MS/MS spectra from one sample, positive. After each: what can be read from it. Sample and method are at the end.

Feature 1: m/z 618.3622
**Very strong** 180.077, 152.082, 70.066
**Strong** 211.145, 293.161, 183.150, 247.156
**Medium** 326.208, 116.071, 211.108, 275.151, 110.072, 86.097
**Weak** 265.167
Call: C30H48N7O7+; most likely C30H47N7O7 as [M+H]+. No structure assigned. Likely class: Polypeptides. It comes off at 8.8 min.
Fragment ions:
  70.066 = C4H8N+
  86.097 = C5H12N+
  110.072 = C5H8N3+
  116.071 = C5H10NO2+
  152.082 = C7H10N3O+
  180.077 = C8H10N3O2+
  183.150 = C10H19N2O+
  211.108 = C10H15N2O3+
  211.145 = C11H19N2O2+
  247.156 = C13H19N4O+
  265.167 = C13H21N4O2+
  326.208 = C16H28N3O4+

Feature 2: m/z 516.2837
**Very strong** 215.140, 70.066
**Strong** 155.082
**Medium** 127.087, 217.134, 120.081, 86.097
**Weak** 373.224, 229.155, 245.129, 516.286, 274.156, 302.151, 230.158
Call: C26H38N5O6+; most likely C26H37N5O6 as [M+H]+. No structure assigned. Likely class: Polypeptides. It comes off at 8.6 min.
Fragment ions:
  70.066 = C4H8N+
  86.097 = C5H12N+
  120.081 = C8H10N+
  127.087 = C6H11N2O+
  155.082 = C7H11N2O2+
  215.140 = C10H19N2O3+
  217.134 = C13H17N2O+
  229.155 = C11H21N2O3+
  245.129 = C14H17N2O2+
  373.224 = C20H29N4O3+
  516.286 = C26H38N5O6+ (precursor)

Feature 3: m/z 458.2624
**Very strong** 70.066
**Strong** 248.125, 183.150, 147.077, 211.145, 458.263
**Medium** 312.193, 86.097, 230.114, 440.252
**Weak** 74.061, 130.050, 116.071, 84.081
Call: C20H36N5O7+; most likely C20H35N5O7 as [M+H]+. No structure assigned. It comes off at 8.1 min.
Fragment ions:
  70.066 = C4H8N+
  74.061 = C3H8NO+
  84.081 = C5H10N+
  86.097 = C5H12N+
  116.071 = C5H10NO2+
  130.050 = C5H8NO3+
  147.077 = C5H11N2O3+
  183.150 = C10H19N2O+
  211.145 = C11H19N2O2+
  230.114 = C9H16N3O4+
  248.125 = C9H18N3O5+
  312.193 = C15H26N3O4+
  440.252 = C20H34N5O6+ loss of H2O
  458.263 = C20H36N5O7+ (precursor)

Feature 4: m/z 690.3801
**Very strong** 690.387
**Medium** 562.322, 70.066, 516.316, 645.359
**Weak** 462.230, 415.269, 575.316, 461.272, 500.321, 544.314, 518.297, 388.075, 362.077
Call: Unassigned. It comes off at 8.3 min.

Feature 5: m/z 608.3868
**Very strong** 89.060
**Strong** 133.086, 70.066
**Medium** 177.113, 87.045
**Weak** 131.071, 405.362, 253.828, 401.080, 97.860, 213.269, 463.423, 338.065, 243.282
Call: Composition C26H58NO14+; not identified further. Likely class: Organooxygen compounds. It comes off at 8.6 min.
Fragment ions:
  87.045 = C4H7O2+
  89.060 = C4H9O2+
  131.071 = C6H11O3+
  133.086 = C6H13O3+
  177.113 = C8H17O4+

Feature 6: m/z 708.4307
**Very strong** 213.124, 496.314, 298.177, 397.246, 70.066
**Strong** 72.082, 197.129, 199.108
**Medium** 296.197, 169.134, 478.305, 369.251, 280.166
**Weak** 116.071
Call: C34H58N7O9+; most likely C34H57N7O9 as [M+H]+. No structure assigned. Likely class: Polypeptides. It comes off at 7.7 min.
Possible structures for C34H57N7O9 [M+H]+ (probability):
  CC(C)C(NC(=O)C(NC(=O)C1CCCN1C(=O)C(N)C(C)O)C(C)C)C(=O)NC(C(=O)N1CCCC1C(=O)N1CCCC1C(=O)O)C(C)C, p=0.49
  something else, p=0.51
Fragment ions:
  70.066 = C4H8N+
  72.082 = C4H10N+
  116.071 = C5H10NO2+
  169.134 = C9H17N2O+
  197.129 = C10H17N2O2+
  199.108 = C9H15N2O3+
  213.124 = C10H17N2O3+
  296.197 = C15H26N3O3+
  298.177 = C14H24N3O4+
  478.305 = C24H40N5O5+
  496.314 = C24H42N5O6+

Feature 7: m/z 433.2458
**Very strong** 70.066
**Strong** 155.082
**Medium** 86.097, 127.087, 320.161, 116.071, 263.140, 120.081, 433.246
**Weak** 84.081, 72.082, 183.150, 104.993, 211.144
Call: C22H33N4O5+; most likely C22H32N4O5 as [M+H]+. No structure assigned. Likely class: Polypeptides. It comes off at 8.0 min.
Fragment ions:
  70.066 = C4H8N+
  72.082 = C4H10N+
  84.081 = C5H10N+
  86.097 = C5H12N+
  116.071 = C5H10NO2+
  120.081 = C8H10N+
  127.087 = C6H11N2O+
  155.082 = C7H11N2O2+
  183.150 = C10H19N2O+
  211.144 = C11H19N2O2+
  263.140 = C14H19N2O3+
  320.161 = C16H22N3O4+
  433.246 = C22H33N4O5+ (precursor)

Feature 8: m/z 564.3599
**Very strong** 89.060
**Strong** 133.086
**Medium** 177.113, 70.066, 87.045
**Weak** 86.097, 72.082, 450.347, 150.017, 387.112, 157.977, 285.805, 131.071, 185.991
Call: C24H50O13, seen as [M+NH4]+; assigned to dodecaethylene glycol, OCCOCCOCCOCCOCCOCCOCCOCCOCCOCCOCCOCCO. Likely class: Organooxygen compounds. It comes off at 8.3 min.
Possible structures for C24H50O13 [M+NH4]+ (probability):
  dodecaethylene glycol, OCCOCCOCCOCCOCCOCCOCCOCCOCCOCCOCCOCCO, p=0.94
  something else, p=0.06
Fragment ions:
  87.045 = C4H7O2+
  89.060 = C4H9O2+ from *CCOCCO
  133.086 = C6H13O3+ from *CCOCCOCCO
  177.113 = C8H17O4+ from *CCOCCOCCOCCO

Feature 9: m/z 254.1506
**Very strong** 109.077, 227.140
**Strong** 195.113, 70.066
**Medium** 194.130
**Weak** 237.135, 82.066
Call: C12H20N3O3+; most likely C12H19N3O3 as [M+H]+. No structure assigned. Likely class: Carboxylic acids and derivatives. It comes off at 8.9 min.
Possible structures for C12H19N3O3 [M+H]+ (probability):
  CC(C)C(NC(=O)C1CCCN1CC#N)C(=O)O (in silico), p=0.16
  something else, p=0.84
Fragment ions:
  70.066 = C4H8N+
  82.066 = C5H8N+
  109.077 = C6H9N2+
  194.130 = C10H16N3O+ loss of C2H4O2
  195.113 = C10H15N2O2+ loss of C2H5NO
  227.140 = C11H19N2O3+ loss of HCN

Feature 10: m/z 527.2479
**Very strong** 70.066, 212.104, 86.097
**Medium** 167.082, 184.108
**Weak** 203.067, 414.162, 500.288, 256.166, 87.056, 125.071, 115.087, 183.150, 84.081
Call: C22H35N6O9+; most likely C22H34N6O9 as [M+H]+. No structure assigned. It comes off at 8.6 min.
Fragment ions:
  70.066 = C4H8N+
  86.097 = C5H12N+
  87.056 = C3H7N2O+
  115.087 = C5H11N2O+
  125.071 = C6H9N2O+
  167.082 = C8H11N2O2+
  183.150 = C10H19N2O+
  184.108 = C8H14N3O2+
  203.067 = C7H11N2O5+
  212.104 = C9H14N3O3+
  256.166 = C12H22N3O3+

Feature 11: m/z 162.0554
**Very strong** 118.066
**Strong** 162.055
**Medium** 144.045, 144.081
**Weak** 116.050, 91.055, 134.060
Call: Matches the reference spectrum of Indole-3-carboxylic acid. Formula C9H7NO2, ion [M+H]+, structure c12ccccc1[nH]cc2C(=O)O. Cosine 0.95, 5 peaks. It comes off at 8.3 min.
Fragment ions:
  91.055 = C7H7+ loss of C2HNO2
  116.050 = C8H6N+ loss of CH2O2
  118.066 = C8H8N+ loss of CO2
  134.060 = C8H8NO+ loss of CO
  144.045 = C9H6NO+ loss of H2O
  162.055 = C9H8NO2+ (precursor)

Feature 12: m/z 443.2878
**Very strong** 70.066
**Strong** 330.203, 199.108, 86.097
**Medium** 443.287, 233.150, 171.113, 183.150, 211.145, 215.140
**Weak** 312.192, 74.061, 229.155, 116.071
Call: C21H39N4O6+; most likely C21H38N4O6 as [M+H]+. No structure assigned. It comes off at 8.0 min.
Fragment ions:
  70.066 = C4H8N+
  74.061 = C3H8NO+
  86.097 = C5H12N+
  116.071 = C5H10NO2+
  171.113 = C8H15N2O2+
  183.150 = C10H19N2O+
  199.108 = C9H15N2O3+
  211.145 = C11H19N2O2+
  215.140 = C10H19N2O3+
  229.155 = C11H21N2O3+
  233.150 = C10H21N2O4+
  312.192 = C15H26N3O4+
  330.203 = C15H28N3O5+
  443.287 = C21H39N4O6+ (precursor)

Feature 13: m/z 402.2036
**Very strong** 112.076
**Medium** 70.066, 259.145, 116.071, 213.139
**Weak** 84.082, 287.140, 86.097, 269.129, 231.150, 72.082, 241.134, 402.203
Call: C21H28N3O5+; most likely C21H27N3O5 as [M+H]+. No structure assigned. It comes off at 8.4 min.
Fragment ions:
  70.066 = C4H8N+
  84.082 = C5H10N+
  86.097 = C5H12N+
  112.076 = C6H10NO+
  116.071 = C5H10NO2+
  213.139 = C14H17N2+
  231.150 = C14H19N2O+
  259.145 = C15H19N2O2+
  269.129 = C16H17N2O2+
  287.140 = C16H19N2O3+
  402.203 = C21H28N3O5+ (precursor)

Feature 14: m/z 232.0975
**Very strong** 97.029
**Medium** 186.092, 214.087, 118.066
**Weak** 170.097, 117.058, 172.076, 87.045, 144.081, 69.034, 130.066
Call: C13H14NO3+; most likely C13H13NO3 as [M+H]+. No structure assigned. It comes off at 8.3 min.
Fragment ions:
  87.045 = C4H7O2+
  97.029 = C5H5O2+
  118.066 = C8H8N+
  170.097 = C12H12N+ loss of CH2O3
  172.076 = C11H10NO+ loss of C2H4O2
  186.092 = C12H12NO+ loss of CH2O2
  214.087 = C13H12NO2+ loss of H2O

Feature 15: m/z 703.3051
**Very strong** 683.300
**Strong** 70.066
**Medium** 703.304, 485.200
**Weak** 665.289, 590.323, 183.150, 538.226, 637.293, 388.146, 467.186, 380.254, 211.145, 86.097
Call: Unknown. It comes off at 8.9 min.

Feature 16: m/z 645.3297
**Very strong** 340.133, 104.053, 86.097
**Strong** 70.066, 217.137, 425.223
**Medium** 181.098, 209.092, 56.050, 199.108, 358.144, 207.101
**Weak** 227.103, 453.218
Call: C28H49N6O9S+; most likely C28H48N6O9S as [M+H]+. No structure assigned. It comes off at 8.4 min.
Possible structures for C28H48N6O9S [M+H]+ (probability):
  CCC(C)C(NC(=O)C(CCSC)NC(=O)C1CCCN1C(=O)C(N)CCC(=O)O)C(=O)NCC(=O)NC(C(=O)O)C(C)C, p=0.30
  CSCCC(NC(=O)C1CCCN1C(=O)C(N)CCC(=O)O)C(=O)NC(CC(C)C)C(=O)NCC(=O)NC(C(=O)O)C(C)C (in silico), p=0.06
  something else, p=0.64
Fragment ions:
  56.050 = C3H6N+
  70.066 = C4H8N+
  86.097 = C5H12N+
  104.053 = C4H10NS+
  181.098 = C9H13N2O2+
  199.108 = C9H15N2O3+
  209.092 = C10H13N2O3+
  217.137 = C10H21N2OS+
  227.103 = C10H15N2O4+
  340.133 = C15H22N3O4S+
  358.144 = C15H24N3O5S+

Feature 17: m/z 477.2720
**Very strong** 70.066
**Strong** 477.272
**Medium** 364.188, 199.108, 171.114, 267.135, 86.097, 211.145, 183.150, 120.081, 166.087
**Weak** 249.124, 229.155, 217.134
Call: C24H37N4O6+; most likely C24H36N4O6 as [M+H]+. No structure assigned. Likely class: Polypeptides. It comes off at 8.3 min.
Possible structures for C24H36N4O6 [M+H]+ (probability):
  CCC(C)C(N)C(=O)N1CCCC1C(=O)NC(C(=O)NC(Cc1ccccc1)C(=O)O)C(C)O (in silico), p=0.21
  something else, p=0.79
Fragment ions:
  70.066 = C4H8N+
  86.097 = C5H12N+
  120.081 = C8H10N+
  166.087 = C9H12NO2+
  171.114 = C8H15N2O2+
  183.150 = C10H19N2O+
  199.108 = C9H15N2O3+
  211.145 = C11H19N2O2+
  229.155 = C11H21N2O3+
  249.124 = C13H17N2O3+
  267.135 = C13H19N2O4+
  364.188 = C18H26N3O5+
  477.272 = C24H37N4O6+ (precursor)

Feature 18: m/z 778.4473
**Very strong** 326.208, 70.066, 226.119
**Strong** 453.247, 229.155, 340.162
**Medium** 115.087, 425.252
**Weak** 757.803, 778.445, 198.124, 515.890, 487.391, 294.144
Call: C36H60N9O10+; most likely C36H59N9O10 as [M+H]+. No structure assigned. Likely class: Polypeptides. It comes off at 8.6 min.
Fragment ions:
  70.066 = C4H8N+
  115.087 = C5H11N2O+
  198.124 = C9H16N3O2+
  226.119 = C10H16N3O3+
  229.155 = C11H21N2O3+
  294.144 = C10H16N9O2+
  326.208 = C16H28N3O4+
  340.162 = C13H26NO9+
  487.391 = C30H51N2O3+
  778.445 = C36H60N9O10+ (precursor)

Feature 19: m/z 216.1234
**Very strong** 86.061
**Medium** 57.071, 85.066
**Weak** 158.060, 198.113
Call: Composition C10H18NO4+; not identified further. It comes off at 8.9 min.
Fragment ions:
  57.071 = C4H9+
  85.066 = C5H9O+
  86.061 = C4H8NO+

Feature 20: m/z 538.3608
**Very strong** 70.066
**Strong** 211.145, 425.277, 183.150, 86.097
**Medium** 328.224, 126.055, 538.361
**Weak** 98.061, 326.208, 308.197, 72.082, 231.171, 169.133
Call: C27H48N5O6+; most likely C27H47N5O6 as [M+H]+. No structure assigned. Likely class: Polypeptides. It comes off at 9.0 min.
Fragment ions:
  70.066 = C4H8N+
  86.097 = C5H12N+
  98.061 = C5H8NO+
  126.055 = C6H8NO2+
  183.150 = C10H19N2O+
  211.145 = C11H19N2O2+
  326.208 = C16H28N3O4+
  328.224 = C16H30N3O4+
  425.277 = C21H37N4O5+
  538.361 = C27H48N5O6+ (precursor)

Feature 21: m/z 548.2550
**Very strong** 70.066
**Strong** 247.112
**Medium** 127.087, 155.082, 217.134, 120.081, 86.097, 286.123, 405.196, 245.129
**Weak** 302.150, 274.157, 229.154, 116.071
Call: C26H38N5O6S+; most likely C26H37N5O6S as [M+H]+. No structure assigned. Likely class: Polypeptides. It comes off at 8.7 min.
Possible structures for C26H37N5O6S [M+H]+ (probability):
  CSCCC(NC(=O)C1CCCN1C(=O)C(Cc1ccccc1)NC(=O)C1CCCN1C(=O)CN)C(=O)O (in silico), p=0.22
  something else, p=0.78
Fragment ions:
  70.066 = C4H8N+
  86.097 = C5H12N+
  116.071 = C5H10NO2+
  120.081 = C8H10N+
  127.087 = C6H11N2O+
  155.082 = C7H11N2O2+
  217.134 = C13H17N2O+
  245.129 = C14H17N2O2+
  247.112 = C10H19N2O3S+
  274.157 = C15H20N3O2+
  286.123 = C12H20N3O3S+
  405.196 = C20H29N4O3S+

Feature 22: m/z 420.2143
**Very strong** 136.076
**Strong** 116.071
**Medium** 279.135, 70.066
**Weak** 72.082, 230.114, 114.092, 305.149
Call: C21H30N3O6+; most likely C21H29N3O6 as [M+H]+. No structure assigned. Likely class: Carboxylic acids and derivatives. It comes off at 7.9 min.
Possible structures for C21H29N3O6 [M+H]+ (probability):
  CC(=O)NC(C(=O)NC(Cc1ccc(O)cc1)C(=O)N1CCCC1C(=O)O)C(C)C (in silico), p=0.11
  something else, p=0.89
Fragment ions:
  70.066 = C4H8N+
  72.082 = C4H10N+
  116.071 = C5H10NO2+
  136.076 = C8H10NO+
  279.135 = C14H19N2O4+

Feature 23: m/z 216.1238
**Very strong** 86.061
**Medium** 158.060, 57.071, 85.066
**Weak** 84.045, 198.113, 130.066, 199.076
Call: C10H18NO4+; most likely C10H17NO4 as [M+H]+. No structure assigned. Likely class: Carboxylic acids and derivatives. It comes off at 8.6 min.
Possible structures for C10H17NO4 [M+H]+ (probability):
  CC(C)CC(=O)C(=O)NCCCC(=O)O (in silico), p=0.09
  CCC(C)C(=O)C(=O)NCCCC(=O)O (in silico), p=0.07
  something else, p=0.84
Fragment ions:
  57.071 = C4H9+
  84.045 = C4H6NO+
  85.066 = C5H9O+
  86.061 = C4H8NO+
  198.113 = C10H16NO3+ loss of H2O

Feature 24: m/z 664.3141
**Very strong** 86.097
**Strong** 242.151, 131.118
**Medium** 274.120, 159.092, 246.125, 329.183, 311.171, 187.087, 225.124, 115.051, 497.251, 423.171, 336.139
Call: C30H46N7O8S+; most likely C30H45N7O8S as [M+H]+. No structure assigned. It comes off at 8.6 min.
Possible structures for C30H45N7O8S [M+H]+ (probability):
  CSCCC(NC(=O)C(Cc1c[nH]c2ccccc12)NC(=O)C(CO)NC(=O)C(CCC(N)=O)NC(=O)C(N)CC(C)C)C(=O)O (in silico), p=0.21
  something else, p=0.79
Fragment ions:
  86.097 = C5H12N+
  115.051 = C4H7N2O2+
  131.118 = C6H15N2O+
  159.092 = C10H11N2+
  187.087 = C11H11N2O+
  225.124 = C11H17N2O3+
  242.151 = C11H20N3O3+
  246.125 = C13H16N3O2+
  311.171 = C13H27O8+
  329.183 = C14H25N4O5+

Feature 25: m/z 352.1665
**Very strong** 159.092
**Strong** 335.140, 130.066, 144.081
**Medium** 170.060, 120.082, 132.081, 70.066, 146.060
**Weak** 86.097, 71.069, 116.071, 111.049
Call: [M+H]+ of Trp-Phe (C20H21N3O3); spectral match. NC(Cc1c[nH]c2ccccc12)C(=O)NC(Cc1ccccc1)C(=O)O Stereochemistry is not determined. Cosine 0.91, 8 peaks. It comes off at 8.4 min.
Fragment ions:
  120.082 = C8H10N+ phenylalanine immonium
  130.066 = C9H8N+ indolylmethyl (quinolinium)
  132.081 = C9H10N+ from *Cc1c[nH]c2ccccc12
  144.081 = C10H10N+
  146.060 = C9H8NO+
  159.092 = C10H11N2+ tryptophan immonium
  170.060 = C11H8NO+
  335.140 = C20H19N2O3+ loss of NH3

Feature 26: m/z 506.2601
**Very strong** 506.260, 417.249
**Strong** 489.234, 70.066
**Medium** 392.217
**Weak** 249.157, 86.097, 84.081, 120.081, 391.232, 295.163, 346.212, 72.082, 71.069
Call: C22H37N5NaO7+; most likely C22H37N5O7 as [M+Na]+. No structure assigned. It comes off at 8.1 min.
Fragment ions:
  70.066 = C4H8N+
  72.082 = C4H10N+
  84.081 = C5H10N+
  86.097 = C5H12N+
  120.081 = C8H10N+
  346.212 = C17H29N3NaO3+
  391.232 = C18H32N4NaO4+
  417.249 = C20H34N4NaO4+ loss of C2H3NO3
  489.234 = C22H34N4NaO7+ loss of NH3
  506.260 = C22H37N5NaO7+ (precursor)

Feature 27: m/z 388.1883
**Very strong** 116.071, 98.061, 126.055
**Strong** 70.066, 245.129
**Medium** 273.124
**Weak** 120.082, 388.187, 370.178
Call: C20H26N3O5+; most likely C20H25N3O5 as [M+H]+. No structure assigned. Likely class: Carboxylic acids and derivatives. It comes off at 8.8 min.
Possible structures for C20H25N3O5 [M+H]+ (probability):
  O=CN1CCCC1C(=O)NC(Cc1ccccc1)C(=O)N1CCCC1C(=O)O (in silico), p=0.20
  O=C1CCN(C(=O)NC(Cc2ccccc2)C(=O)N2CCCC2C(=O)O)CC1, p=0.03
  something else, p=0.77
Fragment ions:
  70.066 = C4H8N+
  98.061 = C5H8NO+
  116.071 = C5H10NO2+
  126.055 = C6H8NO2+
  245.129 = C14H17N2O2+
  273.124 = C15H17N2O3+
  388.187 = C20H26N3O5+ (precursor)

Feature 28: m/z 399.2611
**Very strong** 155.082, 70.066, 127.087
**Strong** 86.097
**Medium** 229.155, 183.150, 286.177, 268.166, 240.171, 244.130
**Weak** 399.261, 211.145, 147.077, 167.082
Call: C19H35N4O5+; most likely C19H34N4O5 as [M+H]+. No structure assigned. Likely class: Polypeptides. It comes off at 7.6 min.
Fragment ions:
  70.066 = C4H8N+
  86.097 = C5H12N+
  127.087 = C6H11N2O+
  147.077 = C5H11N2O3+
  155.082 = C7H11N2O2+
  167.082 = C8H11N2O2+
  183.150 = C10H19N2O+
  211.145 = C11H19N2O2+
  229.155 = C11H21N2O3+
  240.171 = C12H22N3O2+
  244.130 = C10H18N3O4+
  268.166 = C13H22N3O3+
  286.177 = C13H24N3O4+
  399.261 = C19H35N4O5+ (precursor)

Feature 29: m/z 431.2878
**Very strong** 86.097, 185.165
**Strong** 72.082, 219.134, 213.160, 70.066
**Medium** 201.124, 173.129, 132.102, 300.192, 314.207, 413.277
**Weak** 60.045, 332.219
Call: C20H39N4O6+; most likely C20H38N4O6 as [M+H]+. No structure assigned. Likely class: Polypeptides. It comes off at 8.6 min.
Fragment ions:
  60.045 = C2H6NO+
  70.066 = C4H8N+
  72.082 = C4H10N+
  86.097 = C5H12N+
  132.102 = C6H14NO2+
  173.129 = C8H17N2O2+
  185.165 = C10H21N2O+
  201.124 = C9H17N2O3+
  213.160 = C11H21N2O2+
  219.134 = C9H19N2O4+
  332.219 = C15H30N3O5+ loss of C5H9NO
  413.277 = C20H37N4O5+ loss of H2O

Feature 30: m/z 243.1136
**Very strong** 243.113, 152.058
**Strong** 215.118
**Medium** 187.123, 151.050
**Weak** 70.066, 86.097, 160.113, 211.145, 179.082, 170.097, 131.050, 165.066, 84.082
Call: Composition C14H15N2O2+; not identified further. It comes off at 8.3 min.
Fragment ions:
  70.066 = C4H8N+
  151.050 = C7H7N2O2+ loss of C7H8
  152.058 = C7H8N2O2+•
  160.113 = C11H14N+ loss of C3HNO2
  179.082 = C9H11N2O2+ loss of C5H4
  187.123 = C12H15N2+ loss of C2O2
  215.118 = C13H15N2O+ loss of CO
  243.113 = C14H15N2O2+ (precursor)

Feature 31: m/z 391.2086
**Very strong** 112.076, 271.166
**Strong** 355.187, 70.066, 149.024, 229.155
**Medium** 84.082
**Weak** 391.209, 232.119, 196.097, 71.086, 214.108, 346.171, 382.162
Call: C17H31N2O8+; most likely C17H30N2O8 as [M+H]+. No structure assigned. Likely class: Carboxylic acids and derivatives. It comes off at 8.5 min.
Fragment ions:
  70.066 = C4H8N+
  71.086 = C5H11+
  84.082 = C5H10N+
  112.076 = C6H10NO+
  149.024 = C8H5O3+
  196.097 = C10H14NO3+
  214.108 = C10H16NO4+
  229.155 = C11H21N2O3+
  232.119 = C10H18NO5+
  271.166 = C13H23N2O4+
  355.187 = C17H27N2O6+ loss of 2 H2O
  391.209 = C17H31N2O8+ (precursor)

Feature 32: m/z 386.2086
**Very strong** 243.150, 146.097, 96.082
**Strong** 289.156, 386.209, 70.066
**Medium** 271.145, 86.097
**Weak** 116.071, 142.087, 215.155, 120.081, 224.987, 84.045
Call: Ion formula probably C21H28N3O4+. It comes off at 8.1 min.
Fragment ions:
  70.066 = C4H8N+
  86.097 = C5H12N+
  96.082 = C6H10N+
  116.071 = C5H10NO2+
  142.087 = C7H12NO2+
  146.097 = C10H12N+
  215.155 = C14H19N2+
  243.150 = C15H19N2O+
  271.145 = C16H19N2O2+
  289.156 = C16H21N2O3+ loss of C5H7NO
  386.209 = C21H28N3O4+ (precursor)

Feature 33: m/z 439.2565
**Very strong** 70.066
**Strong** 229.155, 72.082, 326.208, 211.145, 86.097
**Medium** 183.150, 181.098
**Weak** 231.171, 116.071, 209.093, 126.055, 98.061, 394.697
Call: C21H35N4O6+; most likely C21H34N4O6 as [M+H]+. No structure assigned. It comes off at 8.8 min.
Fragment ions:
  70.066 = C4H8N+
  72.082 = C4H10N+
  86.097 = C5H12N+
  98.061 = C5H8NO+
  116.071 = C5H10NO2+
  126.055 = C6H8NO2+
  181.098 = C9H13N2O2+
  183.150 = C10H19N2O+
  209.093 = C10H13N2O3+
  211.145 = C11H19N2O2+
  229.155 = C11H21N2O3+
  231.171 = C11H23N2O3+
  326.208 = C16H28N3O4+

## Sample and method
Organism: Bacillus amyloliquefaciens
Mass spectrometer: Q Exactive
Preparation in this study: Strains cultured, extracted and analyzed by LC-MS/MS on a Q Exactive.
Sample: strain: GZYCT-4
Project: Tiny Earth JGI strains Batch 1
